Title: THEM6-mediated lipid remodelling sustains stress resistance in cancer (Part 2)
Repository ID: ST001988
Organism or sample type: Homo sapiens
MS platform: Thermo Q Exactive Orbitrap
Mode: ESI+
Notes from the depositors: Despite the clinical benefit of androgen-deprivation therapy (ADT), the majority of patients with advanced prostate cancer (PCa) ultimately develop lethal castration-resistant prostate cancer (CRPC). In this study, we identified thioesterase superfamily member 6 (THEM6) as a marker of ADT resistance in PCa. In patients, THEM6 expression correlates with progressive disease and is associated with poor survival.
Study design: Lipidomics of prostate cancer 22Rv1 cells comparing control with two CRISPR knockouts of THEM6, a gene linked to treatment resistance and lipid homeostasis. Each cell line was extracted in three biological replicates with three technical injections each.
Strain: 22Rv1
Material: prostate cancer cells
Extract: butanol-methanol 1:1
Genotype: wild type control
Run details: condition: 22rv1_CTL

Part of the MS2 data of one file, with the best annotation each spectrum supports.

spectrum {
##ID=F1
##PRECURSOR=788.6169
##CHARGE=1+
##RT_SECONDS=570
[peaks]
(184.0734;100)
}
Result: [M+H]+ of PC 36:1, C44H86NO8P. Confidence 0.97.
Assigned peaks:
- 184.0734 = C5H15NO4P+

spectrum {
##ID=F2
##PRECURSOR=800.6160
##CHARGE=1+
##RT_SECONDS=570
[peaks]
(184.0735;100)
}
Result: Likely formula C45H86NO8P ([M+H]+, ion C45H87NO8P+). Likely class: Glycerophospholipids. Confidence 0.94.
Assigned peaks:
- 184.0735 = C5H15NO4P+

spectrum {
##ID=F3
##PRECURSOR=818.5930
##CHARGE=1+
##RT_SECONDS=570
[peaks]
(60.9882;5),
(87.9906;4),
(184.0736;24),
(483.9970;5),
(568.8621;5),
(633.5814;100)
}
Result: Lipid: PS 38:1 (C44H84NO10P, [M+H]+).
Assigned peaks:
- 633.5814 = C41H77O4+

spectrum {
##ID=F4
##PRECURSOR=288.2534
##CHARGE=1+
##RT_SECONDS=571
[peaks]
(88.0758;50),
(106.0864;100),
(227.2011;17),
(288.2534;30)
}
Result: C16H33NO3, seen as [M+H]+. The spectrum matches Lauryl diethanolamide, CCCCCCCCCCCC(=O)N(CCO)CCO (MSI level 2). Branching and double-bond position are not determined by this spectrum. Class: Fatty Acyls.
Assigned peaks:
- 288.2534 = C16H34NO3+ precursor
- 227.2011 = C14H27O2+ loss of C2H7NO
- 106.0864 = C4H12NO2+
- 88.0758 = C4H10NO+

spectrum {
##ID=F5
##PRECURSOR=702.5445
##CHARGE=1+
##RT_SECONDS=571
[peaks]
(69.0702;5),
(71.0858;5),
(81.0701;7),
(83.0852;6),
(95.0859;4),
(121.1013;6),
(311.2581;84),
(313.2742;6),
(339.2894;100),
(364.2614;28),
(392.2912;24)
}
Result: Likely formula C39H76NO7P ([M+H]+, ion C39H77NO7P+). Likely class: Glycerophospholipids. Confidence 0.94.
Assigned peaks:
- 392.2912 = C20H43NO4P+
- 364.2614 = C18H39NO4P+
- 339.2894 = C21H39O3+
- 313.2742 = C19H37O3+
- 311.2581 = C19H35O3+
- 121.1013 = C9H13+
- 95.0859 = C7H11+
- 83.0852 = C6H11+
- 81.0701 = C6H9+
- 71.0858 = C5H11+
- 69.0702 = C5H9+

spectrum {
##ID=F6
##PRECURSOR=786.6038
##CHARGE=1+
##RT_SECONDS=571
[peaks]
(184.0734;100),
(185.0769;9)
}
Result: Ion formula C44H85NO8P+; adduct and structure open. Likely class: Glycerophospholipids. Confidence 1.00.
Assigned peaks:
- 184.0734 = C5H15NO4P+

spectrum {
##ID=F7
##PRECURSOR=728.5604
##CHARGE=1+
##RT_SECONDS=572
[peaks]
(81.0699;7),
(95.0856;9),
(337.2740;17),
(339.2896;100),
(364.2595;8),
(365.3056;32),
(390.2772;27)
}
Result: Likely formula C41H78NO7P ([M+H]+, ion C41H79NO7P+). Likely class: Glycerophospholipids. Confidence 0.97.
Assigned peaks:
- 390.2772 = C20H41NO4P+
- 365.3056 = C23H41O3+
- 339.2896 = C21H39O3+
- 337.2740 = C21H37O3+
- 95.0856 = C7H11+
- 81.0699 = C6H9+

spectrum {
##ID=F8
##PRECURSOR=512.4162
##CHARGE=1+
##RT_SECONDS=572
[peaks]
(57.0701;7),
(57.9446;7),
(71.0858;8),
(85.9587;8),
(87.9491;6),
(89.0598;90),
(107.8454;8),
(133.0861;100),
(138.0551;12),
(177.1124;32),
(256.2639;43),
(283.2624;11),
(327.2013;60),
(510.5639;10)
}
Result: Ion formula C26H58NO8+; adduct and structure open. Likely class: Organooxygen compounds. Confidence 0.99.
Assigned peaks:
- 327.2013 = C14H31O8+
- 256.2639 = C16H34NO+
- 177.1124 = C8H17O4+
- 133.0861 = C6H13O3+
- 89.0598 = C4H9O2+
- 71.0858 = C5H11+
- 57.0701 = C4H9+
